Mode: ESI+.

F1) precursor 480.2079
73.0292(437) [C3H5O2+]
85.0290(650) [C4H5O2+]
97.0290(502) [C5H5O2+]
115.0390(651) [C5H7O3+]
127.0389(442) [C6H7O3+]
133.0495(1127) [C5H9O4+]
145.0493(718) [C6H9O4+]
151.0754(9999) [C9H11O2+]
169.0859(2939) [C9H13O3+]
181.0857(276)
193.0857(962) [C11H13O3+]
265.1076(745)
277.1066(359)
295.1172(308)
ID: Likely formula C20H30O12 ([M+NH4]+, ion C20H34NO12+). Likely class: Organooxygen compounds. Observed at 3.8 min.
Candidates for C20H30O12 [M+NH4]+, with the chance of each: COc1ccc(CCOC2OC(COC3OCC(O)C(O)C3O)C(O)C(O)C2O)cc1O (in silico) (0.04) | COc1cc(CCOC2OC(COC3OCC(O)C(O)C3O)C(O)C(O)C2O)ccc1O (in silico) (0.04) | COc1cc(CCO)ccc1OC1OC(COC2OCC(O)C(O)C2O)C(O)C(O)C1O (in silico) (0.03) | something else (0.89)

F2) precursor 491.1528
74.9216(347)
80.0840(353)
82.9204(443)
168.2115(517)
199.1170(406)
205.0468(8656) [C9H10NaO4+]
239.9933(407)
266.0757(6225) [C11H15NaO6+•]
267.0839(951) [C11H16NaO6+]
335.0773(790) [C16H15O8+ (loss of C6H13NaO3)]
335.1158(1252)
423.9325(517)
491.1508(9999) [precursor]
ID: Likely formula C22H28O11 ([M+Na]+, ion C22H28NaO11+). Observed at 4.2 min.
Candidates for C22H28O11 [M+Na]+, with the chance of each: COc1cc(C(=O)C(CO)Oc2c(OC)cc(C(O)C(O)CO)cc2OC)cc(OC)c1O (in silico) (0.19) | something else (0.81)

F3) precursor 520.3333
65.9470(456)
87.0445(844) [C4H7O2+]
89.0602(9999) [C4H9O2+ (piece *CCOCCO)]
133.0858(8534) [C6H13O3+ (piece *CCOCCOCCO)]
177.1114(3393) [C8H17O4+ (piece *CCOCCOCCOCCO)]
221.1387(602) [C10H21O5+ (piece *CCOCCOCCOCCOCCO)]
335.1168(624)
335.1536(1571)
335.1904(841)
335.2163(747)
503.3055(1837) [C22H47O12+ (loss of NH3)]
ID: C22H46O12, seen as [M+NH4]+; assigned to undecaethylene glycol, OCCOCCOCCOCCOCCOCCOCCOCCOCCOCCOCCO. Likely class: Organooxygen compounds. Observed at 4.2 min.
Candidates for C22H46O12 [M+NH4]+, with the chance of each: undecaethylene glycol, OCCOCCOCCOCCOCCOCCOCCOCCOCCOCCOCCO (0.94) | something else (0.06)

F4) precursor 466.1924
81.0342(354)
85.0288(1670) [C4H5O2+]
97.0289(1203) [C5H5O2+]
99.0444(463) [C5H7O2+]
105.0185(762) [C3H5O4+]
109.0286(648) [C6H5O2+]
127.0391(2242) [C6H7O3+]
145.0494(1219) [C6H9O4+]
153.0910(9999) [C9H13O2+]
159.0288(973) [C6H7O5+]
183.1018(1063) [C10H15O3+]
231.0495(364)
335.1516(460)
335.1893(796)
ID: Likely formula C19H28O12 ([M+NH4]+, ion C19H32NO12+). Observed at 4.3 min.
Candidates for C19H28O12 [M+NH4]+, with the chance of each: CC1CC2OC(=O)C(COC3OC(COC(=O)CC(=O)O)C(O)C(O)C3O)C2C1CO (in silico) (0.12) | something else (0.88)

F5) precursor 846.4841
85.0289(6264) [C4H5O2+]
127.0390(3110) [C6H7O3+]
145.0494(7533) [C6H9O4+]
163.0600(3066) [C6H11O5+]
173.1323(1739) [C13H17+]
187.1479(3383) [C14H19+]
201.1634(2751) [C15H21+]
205.1586(8886) [C14H21O+]
219.1740(2245) [C15H23O+]
405.3149(5278) [C29H41O+]
423.3243(5073) [C29H43O2+]
451.3203(9999) [C30H43O3+]
469.3307(6601) [C30H45O4+]
487.3406(2427) [C30H47O5+]
ID: Likely formula C42H68O16 ([M+NH4]+, ion C42H72NO16+). Likely class: Prenol lipids. Observed at 4.4 min.

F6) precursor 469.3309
105.0185(9999) [C3H5O4+]
127.0390(8588) [C6H7O3+]
128.0424(3715)
145.0495(5141) [C6H9O4+]
187.1478(4389) [C14H19+]
201.1637(3969) [C15H21+]
205.1585(9257) [C14H21O+]
219.1741(4528) [C15H23O+]
231.0496(5151)
232.0534(5175)
405.3139(3471) [C29H41O+ (loss of CH2O2 + H2O)]
423.3251(4382) [C29H43O2+ (loss of CH2O2)]
451.3199(4250) [C30H43O3+ (loss of H2O)]
469.3289(4895) [precursor]
ID: The ion is best explained as C30H45O4+. Co-elutes with F5, which gives this ion as a fragment: possibly formed in the source. Observed at 4.4 min.

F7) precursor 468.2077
69.0341(2452) [C4H5O+]
81.0340(1977) [C5H5O+]
81.0704(3142) [C6H9+]
85.0289(7577) [C4H5O2+]
87.0082(1617) [C3H3O3+]
93.0703(1756) [C7H9+]
97.0288(3764) [C5H5O2+]
105.0186(5639) [C3H5O4+]
109.0287(3801) [C6H5O2+]
109.0650(1623) [C7H9O+]
127.0391(9999) [C6H7O3+]
145.0495(4614) [C6H9O4+]
159.0287(3264) [C6H7O5+]
231.0495(2142) [C9H11O7+]
ID: Likely formula C19H30O12 ([M+NH4]+, ion C19H34NO12+). Observed at 4.5 min.

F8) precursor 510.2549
85.0289(1554) [C4H5O2+]
99.0809(1831) [C6H11O+]
105.0704(1203) [C8H9+]
107.0859(1557) [C8H11+]
125.0959(1226) [C8H13O+]
127.0392(1544) [C6H7O3+]
133.1015(1942) [C10H13+]
135.0806(2746) [C9H11O+]
149.0962(968) [C10H13O+]
153.0910(9999) [C9H13O2+]
175.1485(973) [C13H19+]
191.1431(7387) [C13H19O+]
193.1587(1754) [C13H21O+]
211.1695(2876) [C13H23O2+]
ID: Likely formula C22H36O12 ([M+NH4]+, ion C22H40NO12+). Observed at 4.6 min.

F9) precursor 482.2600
83.0860(531) [C6H11+]
111.0804(466) [C7H11O+]
151.0383(467) [C8H7O3+]
153.1282(517) [C10H17O+]
171.1378(565) [C10H19O2+]
175.1112(416) [C12H15O+]
193.1224(5087) [C12H17O2+]
211.1327(6083) [C12H19O3+]
267.1583(2033)
285.1695(9999) [C15H25O5+ (loss of C6H15NO6)]
288.0601(461)
291.3293(521)
335.1734(982)
392.2261(418)
ID: Likely formula C21H36O11 ([M+NH4]+, ion C21H40NO11+). Observed at 4.6 min.

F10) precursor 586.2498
161.0598(2719) [C10H9O2+]
167.0704(663) [C9H11O3+]
179.0702(1688) [C10H11O3+]
181.0859(982) [C10H13O3+]
191.0697(498) [C11H11O3+]
192.0779(873)
193.0860(9999) [C11H13O3+]
197.0811(2340) [C10H13O4+]
209.0814(727) [C11H13O4+]
223.0969(1002) [C12H15O4+]
357.1333(3139)
389.1589(4423) [C21H25O7+ (loss of C6H15NO6)]
407.1701(609) [C21H27O8+ (loss of C6H13NO5)]
545.2004(1830)
ID: Likely formula C27H36O13 ([M+NH4]+, ion C27H40NO13+). Observed at 4.6 min.

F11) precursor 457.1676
149.0957(80)
151.1476(66)
191.1429(78)
209.1151(401) [C10H18NaO3+]
353.1523(87)
371.1674(1030) [C16H28NaO8+ (loss of C3H2O3)]
413.1777(6313) [C18H30NaO9+ (loss of CO2)]
457.1675(9999) [precursor]
ID: Likely formula C19H30O11 ([M+Na]+, ion C19H30NaO11+). Observed at 4.7 min.

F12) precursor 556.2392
85.0290(750) [C4H5O2+]
131.0492(2024) [C9H7O+]
137.0598(716) [C8H9O2+]
149.0597(745) [C9H9O2+]
163.0753(9999) [C10H11O2+]
179.0700(1987) [C10H11O3+]
181.0859(893) [C10H13O3+]
193.0862(1040) [C11H13O3+]
197.0809(3051) [C10H13O4+]
223.0969(650) [C12H15O4+]
327.1225(4006)
335.1579(760)
359.1489(2715) [C20H23O6+ (loss of C6H15NO6)]
377.1597(1136) [C20H25O7+ (loss of C6H13NO5)]
ID: Likely formula C26H34O12 ([M+NH4]+, ion C26H38NO12+). Likely class: Lignan glycosides. Observed at 4.7 min.

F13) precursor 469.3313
119.0857(4895) [C9H11+]
121.1014(3669) [C9H13+]
185.1324(4990) [C14H17+]
187.1479(7348) [C14H19+]
189.1636(4084) [C14H21+]
201.1636(8827) [C15H21+]
205.1586(4233) [C14H21O+]
213.1635(3576) [C16H21+]
219.1741(6279) [C15H23O+]
249.1481(4726)
405.3151(7919) [C29H41O+ (loss of CH2O2 + H2O)]
423.3258(7558)
451.3203(4858) [C30H43O3+ (loss of H2O)]
469.3307(9999) [precursor]
ID: Level 3: related to the [M+H]+ ion of a known compound, C=C(C)C1CCC2(C(=O)O)CCC3(C)C(CCC4C5(C)CCC(=O)C(C)(C)C5C(O)CC43C)C12, with -H2 (-2.0157 Da). (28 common, 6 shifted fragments) That gives C30H44O4 ([M+H]+). The formula is firmer than the structure. Observed at 4.8 min.

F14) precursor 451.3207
107.0859(1783) [C8H11+]
119.0858(1900) [C9H11+]
147.1168(1481) [C11H15+]
159.1169(1661) [C12H15+]
173.1325(1753) [C13H17+]
175.1480(2199) [C13H19+]
187.1483(6528) [C14H19+]
189.1636(1935) [C14H21+]
199.1476(2066) [C15H19+]
201.1637(5029) [C15H21+]
205.1581(2020) [C14H21O+]
405.3155(6127) [C29H41O+ (loss of CH2O2)]
433.3114(3059) [C30H41O2+ (loss of H2O)]
451.3210(9999) [precursor]
ID: Composition C30H43O3+; not identified further. Likely class: Prenol lipids. Observed at 4.8 min.

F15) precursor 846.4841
85.0289(8920) [C4H5O2+]
125.0962(2649) [C8H13O+]
127.0391(3889) [C6H7O3+]
145.0495(9999) [C6H9O4+]
163.0601(3613) [C6H11O5+]
187.1480(3889) [C14H19+]
201.1638(3271) [C15H21+]
203.1794(3005) [C15H23+]
205.1588(2983) [C14H21O+]
405.3153(3955) [C29H41O+]
423.3256(3091) [C29H43O2+]
433.3100(2571) [C30H41O2+]
451.3206(6015) [C30H43O3+]
469.3309(6074) [C30H45O4+]
ID: Likely formula C42H68O16 ([M+NH4]+, ion C42H72NO16+). Likely class: Prenol lipids. Observed at 4.8 min.

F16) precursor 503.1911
85.0289(1743) [C4H5O2+]
97.0289(569) [C5H5O2+]
127.0391(536) [C6H7O3+]
137.0598(9999) [C8H9O2+]
161.0598(1498) [C10H9O2+]
163.0754(1482) [C10H11O2+]
175.0755(6103) [C11H11O2+]
187.0759(679) [C12H11O2+]
199.0753(1858) [C13H11O2+]
251.1080(953) [C17H15O2+]
279.1006(2020) [C18H15O3+]
291.1012(2012) [C19H15O3+]
311.1277(2944) [C19H19O4+ (loss of C7H12O6)]
323.1278(3737) [C20H19O4+ (loss of C6H12O6)]
ID: Composition C26H31O10+; not identified further. Observed at 4.8 min.

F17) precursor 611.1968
71.0498(1849) [C4H7O+]
85.0289(2644) [C4H5O2+]
129.0547(1219) [C6H9O3+]
153.0179(490) [C7H5O4+]
177.0550(665) [C10H9O3+]
195.0286(1216) [C9H7O5+]
219.0288(471) [C11H7O5+]
263.0550(1313) [C13H11O6+]
301.0707(461) [C16H13O6+]
302.0734(432)
303.0861(9999) [C16H15O6+]
345.0970(792) [C18H17O7+]
369.0964(711) [C20H17O7+]
413.1221(791) [C22H21O8+ (loss of C6H14O7)]
ID: [M+H]+ of C28H34O15: Neohesperidin, COc1ccc(C2CC(=O)c3c(O)cc(OC4OC(CO)C(O)C(O)C4OC4OC(C)C(O)C(O)C4O)cc3O2)cc1O, or an isomer much like it. Likely class: Flavonoids. Observed at 4.8 min.
Candidates for C28H34O15 [M+H]+, with the chance of each: Hesperidin, COc1ccc(C2CC(=O)c3c(O)cc(OC4OC(COC5OC(C)C(O)C(O)C5O)C(O)C(O)C4O)cc3O2)cc1O (0.30) | Neohesperidin, COc1ccc(C2CC(=O)c3c(O)cc(OC4OC(CO)C(O)C(O)C4OC4OC(C)C(O)C(O)C4O)cc3O2)cc1O (0.18) | Clematin, COc1cc(C2CC(=O)c3c(O)cc(OC4OC(COC5OC(C)C(O)C(O)C5O)C(O)C(O)C4O)cc3O2)ccc1O (0.04) | something else (0.48)

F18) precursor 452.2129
81.0704(6996) [C6H9+]
85.0289(4707) [C4H5O2+]
93.0703(8466) [C7H9+]
95.0858(3047) [C7H11+]
97.0285(2766) [C5H5O2+]
105.0185(9403) [C3H5O4+]
107.0858(4370) [C8H11+]
109.1014(2895) [C8H13+]
127.0391(7704) [C6H7O3+]
135.1168(9999) [C10H15+]
145.0495(5961) [C6H9O4+]
151.1119(2398) [C10H15O+]
231.0493(4314) [C9H11O7+]
249.0606(2580) [C9H13O8+]
ID: Likely formula C19H30O11 ([M+NH4]+, ion C19H34NO11+). Observed at 4.8 min.

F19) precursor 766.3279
137.0597(541) [C8H9O2+]
153.0546(742) [C8H9O3+]
163.0752(1286) [C10H11O2+]
167.0700(248)
189.0910(246)
207.1014(263)
219.1013(291)
313.1063(242)
327.1223(2409) [C19H19O5+]
331.1534(265)
341.1393(360)
359.1485(9999) [C20H23O6+]
361.1642(562) [C20H25O6+]
371.1486(808) [C21H23O6+]
ID: Likely formula C37H48O16 ([M+NH4]+, ion C37H52NO16+). Likely class: 2-arylbenzofuran flavonoids. Observed at 4.9 min.

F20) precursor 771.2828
203.0529(878) [C6H12NaO6+]
330.2206(474) [C21H30O3+•]
330.9428(496)
401.3974(501)
412.1501(2306)
413.1562(1721)
561.2073(2729) [C30H34NaO9+]
591.2284(567)
656.5718(606)
715.3062(512)
771.2812(9999) [precursor]
ID: Likely formula C37H48O16 ([M+Na]+, ion C37H48NaO16+). Observed at 5.0 min.
Candidates for C37H48O16 [M+Na]+, with the chance of each: COc1cc(C(OC2OC(CO)C(O)C(O)C2O)C(CO)Oc2c(OC)cc(C3Oc4c(OC)cc(CCCO)cc4C3CO)cc2OC)ccc1O (in silico) (0.11) | COc1cc(C(O)C(COC2OC(CO)C(O)C(O)C2O)Oc2c(OC)cc(C3Oc4c(OC)cc(CCCO)cc4C3CO)cc2OC)ccc1O (in silico) (0.04) | COc1cc(CC2COC(c3cc(OC)c(OC(CO)C(OC4OC(CO)C(O)C(O)C4O)c4ccc(O)c(OC)c4)c(OC)c3)C2CO)ccc1O (in silico) (0.03) | something else (0.82)

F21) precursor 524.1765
109.0289(126)
147.0438(239)
155.0700(242)
181.0494(9999) [C9H9O4+]
199.0599(1506) [C9H11O5+]
325.0915(1335) [C15H17O8+ (loss of C9H13NO4)]
343.1021(1141) [C15H19O9+ (loss of C9H11NO3)]
ID: Likely formula C24H26O12 ([M+NH4]+, ion C24H30NO12+). Likely class: Tannins. Observed at 5.0 min.
Candidates for C24H26O12 [M+NH4]+, with the chance of each: COc1cc(C(=O)OCC2OC(Oc3ccccc3C=CC(=O)O)C(O)C(O)C2O)cc(OC)c1O (in silico) (0.13) | something else (0.87)

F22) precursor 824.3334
149.0596(1101) [C9H9O2+]
167.0701(1389) [C9H11O3+]
177.0543(1321) [C10H9O3+]
181.0499(2184) [C9H9O4+]
181.0857(1739) [C10H13O3+]
191.0702(4025) [C11H11O3+]
193.0858(773) [C11H13O3+]
209.0807(9999) [C11H13O4+]
219.1013(444) [C13H15O3+]
233.0810(413) [C13H13O4+]
263.0920(1455) [C14H15O5+]
357.1328(554) [C20H21O6+]
385.1258(987)
417.1542(1689) [C22H25O8+]
ID: Likely formula C39H50O18 ([M+NH4]+, ion C39H54NO18+). Likely class: Lignan glycosides. Observed at 5.0 min.
Candidates for C39H50O18 [M+NH4]+, with the chance of each: COc1cc(C2OCC3C(c4cc(OC)c(OC(CO)C(O)c5cc(OC)c(OC6OC(CO)C(O)C(O)C6O)c(OC)c5)c(OC)c4)OCC23)cc(OC)c1O (0.09) | COc1cc(C(O)C(CO)Oc2c(OC)cc(C3OCC4C(c5cc(OC)c(OC6OC(CO)C(O)C(O)C6O)c(OC)c5)OCC34)cc2OC)cc(OC)c1O (0.07) | something else (0.84)

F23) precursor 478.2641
85.0290(962) [C4H5O2+]
95.0862(604) [C7H11+]
99.0809(416) [C6H11O+]
105.0185(956) [C3H5O4+]
107.0859(476) [C8H11+]
121.1012(1130) [C9H13+]
127.0392(932) [C6H7O3+]
135.1169(415) [C10H15+]
145.0495(774) [C6H9O4+]
177.1636(9999) [C13H21+]
195.1743(1379) [C13H23O+]
213.1848(1321) [C13H25O2+]
301.0706(659)
302.0739(1844)
ID: Likely formula C22H36O10 ([M+NH4]+, ion C22H40NO10+). Observed at 5.1 min.

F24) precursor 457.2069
69.0341(168)
105.0183(175)
107.0858(718) [C8H11+]
109.1013(194)
121.1012(276)
127.0391(340)
133.1011(9999) [C10H13+]
135.0803(452) [C9H11O+]
137.0960(4118) [C9H13O+]
149.1324(922) [C11H17+]
163.1480(295)
173.1323(690) [C13H17+]
191.1428(7543) [C13H19O+]
209.1535(779) [C13H21O2+]
ID: Composition C22H33O10+; not identified further. Likely class: Fatty Acyls. Observed at 5.1 min.

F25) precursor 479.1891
177.1639(164)
178.1665(197)
213.1241(134)
231.1351(526) [C13H20NaO2+]
245.0631(183)
271.0396(211)
289.0534(487) [C9H14NaO9+ (loss of C13H18O)]
303.0479(538) [C13H12NaO7+ (loss of C9H20O3)]
303.0775(126)
375.1765(153)
393.1879(1240) [C19H30NaO7+ (loss of C3H2O3)]
417.1882(282) [C21H30NaO7+ (loss of CH2O3)]
435.1984(4731) [C21H32NaO8+ (loss of CO2)]
479.1885(9999) [precursor]
ID: Likely formula C22H32O10 ([M+Na]+, ion C22H32NaO10+). Observed at 5.1 min.
Candidates for C22H32O10 [M+Na]+, with the chance of each: CC1=CC(=O)CC(C)(C)C1C=CC(C)OC1OC(COC(=O)CC(=O)O)C(O)C(O)C1O (in silico) (0.16) | something else (0.84)

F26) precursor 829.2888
149.8773(691)
204.8434(591)
205.0470(1321) [C9H10NaO4+]
261.0191(613)
381.1133(1846) [C25H17O4+]
395.1310(1538) [C17H24NaO9+]
440.1440(1074) [C22H25NaO8+•]
667.2341(3425) [C33H40NaO13+ (loss of C6H10O5)]
747.4979(850)
800.1987(828)
829.2884(9999) [precursor]
ID: Likely formula C39H50O18 ([M+Na]+, ion C39H50NaO18+). Likely class: Lignan glycosides. Observed at 5.1 min.
Candidates for C39H50O18 [M+Na]+, with the chance of each: COc1cc(C2OCC3C(c4cc(OC)c(OC(CO)C(O)c5cc(OC)c(OC6OC(CO)C(O)C(O)C6O)c(OC)c5)c(OC)c4)OCC23)cc(OC)c1O (0.29) | COc1cc(C(O)C(CO)Oc2c(OC)cc(C3OCC4C(c5cc(OC)c(OC6OC(CO)C(O)C(O)C6O)c(OC)c5)OCC34)cc2OC)cc(OC)c1O (0.07) | COc1cc(C2OCC3C(c4cc(OC)c(OC(CO)C(O)c5ccc(OC)c(OC6OC(CO)C(O)C(O)C6O)c5OC)c(OC)c4)OCC23)cc(OC)c1O (in silico) (0.03) | something else (0.61)

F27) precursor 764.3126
131.0492(1896) [C9H7O+]
137.0597(5790) [C8H9O2+]
151.0389(4543) [C8H7O3+]
163.0752(7070) [C10H11O2+]
167.0702(1088) [C9H11O3+]
175.0750(1256) [C11H11O2+]
179.0698(1604) [C10H11O3+]
181.0491(1133) [C9H9O4+]
191.0700(9999) [C11H11O3+]
205.0858(1374) [C12H13O3+]
263.0908(2109) [C14H15O5+]
355.1172(1689) [C20H19O6+]
387.1438(3398) [C21H23O7+]
517.1862(1481)
ID: Likely formula C37H46O16 ([M+NH4]+, ion C37H50NO16+). Likely class: Lignan glycosides. Observed at 5.2 min.

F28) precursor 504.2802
53.9995(260)
66.0265(288)
109.1014(1869) [C8H13+]
119.0856(1860) [C9H11+]
133.1014(654) [C10H13+]
135.1167(4582) [C10H15+]
175.1483(2761) [C13H19+]
193.1587(7050) [C13H21O+]
211.1691(9999) [C13H23O2+]
353.1079(392)
ID: Likely formula C24H38O10 ([M+NH4]+, ion C24H42NO10+). Likely class: Fatty Acyls. Observed at 5.2 min.

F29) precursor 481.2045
96.9434(102)
131.9942(88)
162.1268(112)
182.1621(108)
233.1503(565) [C13H22NaO2+]
271.0422(244) [C9H12NaO8+]
275.1601(167)
277.2478(92)
377.1941(198) [C19H30NaO6+ (loss of C3H4O4)]
395.2047(1103) [C19H32NaO7+ (loss of C3H2O3)]
410.3680(90)
419.2015(229)
437.2141(4155) [C21H34NaO8+ (loss of CO2)]
481.2043(9999) [precursor]
ID: Likely formula C22H34O10 ([M+Na]+, ion C22H34NaO10+). Observed at 5.2 min.
Candidates for C22H34O10 [M+Na]+, with the chance of each: CC1=CC(=O)CC(C)(C)C1CCC(C)OC1OC(COC(=O)CC(=O)O)C(O)C(O)C1O (0.35) | something else (0.65)

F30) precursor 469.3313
175.1479(3293) [C13H19+]
177.1634(2451) [C13H21+]
187.1481(5385) [C14H19+]
189.1635(2702) [C14H21+]
199.1482(3139) [C15H19+]
201.1637(5175) [C15H21+]
203.1432(3303) [C14H19O+]
205.1586(9999) [C14H21O+]
217.1582(2553) [C15H21O+]
219.1744(4909) [C15H23O+]
405.3152(3501) [C29H41O+ (loss of CH2O2 + H2O)]
423.3253(4379)
451.3209(3857) [C30H43O3+ (loss of H2O)]
469.3331(2668) [precursor]
ID: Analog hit: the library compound | C=C(C)C1CCC2(C(=O)O)CCC3(C)C(CCC4C5(C)CCC(=O)C(C)(C)C5C(O)CC43C)C12 | [M+H]+ | delta -2.0157 | -H2. (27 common, 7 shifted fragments) Formula C30H44O4, [M+H]+. Treat the relationship as a lead only. Observed at 5.3 min.

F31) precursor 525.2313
245.0635(460) [C8H14NaO7+]
259.1667(507) [C15H24NaO2+]
277.1769(126)
287.0369(727) [C9H12NaO9+]
289.0527(9999) [C9H14NaO9+]
345.2394(210)
371.1664(393)
481.2424(704) [C23H38NaO9+ (loss of CO2)]
507.2889(105)
525.2294(9112) [precursor]
ID: Likely formula C24H38O11 ([M+Na]+, ion C24H38NaO11+). Observed at 5.3 min.

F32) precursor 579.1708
82.9396(103)
121.8505(111)
147.0441(873) [C9H7O2+]
149.8838(109)
271.0604(1395) [C15H11O5+]
285.0755(9999) [C16H13O5+]
331.0806(424) [C17H15O7+]
390.7180(133)
395.1278(140)
433.1136(439) [C21H21O10+ (loss of C6H10O4)]
447.1279(4636) [C22H23O10+ (loss of C5H8O4)]
579.1782(2412) [precursor]
ID: Likely formula C27H30O14 ([M+H]+, ion C27H31O14+). Observed at 5.3 min.

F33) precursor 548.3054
71.0500(644) [C4H7O+]
81.0705(967) [C6H9+]
85.0286(723) [C4H5O2+]
93.0704(2438) [C7H9+]
105.0186(1633) [C3H5O4+]
107.0858(5053) [C8H11+]
121.1012(2605) [C9H13+]
123.1170(674) [C9H15+]
127.0392(1026) [C6H7O3+]
145.0494(1222) [C6H9O4+]
149.1324(9999) [C11H17+]
231.0495(846) [C9H11O7+]
249.0601(956) [C9H13O8+]
422.2226(870)
ID: Likely formula C26H42O11 ([M+NH4]+, ion C26H46NO11+). Observed at 5.4 min.

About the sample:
Organism: Pycnanthemum tenuifolium
Acquired on: Orbitrap Fusion
Study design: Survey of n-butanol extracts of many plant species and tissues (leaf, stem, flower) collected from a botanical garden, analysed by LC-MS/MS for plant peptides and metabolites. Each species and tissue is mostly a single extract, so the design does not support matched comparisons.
Material: leaf
Setting: botanical garden, adult live plants
Study: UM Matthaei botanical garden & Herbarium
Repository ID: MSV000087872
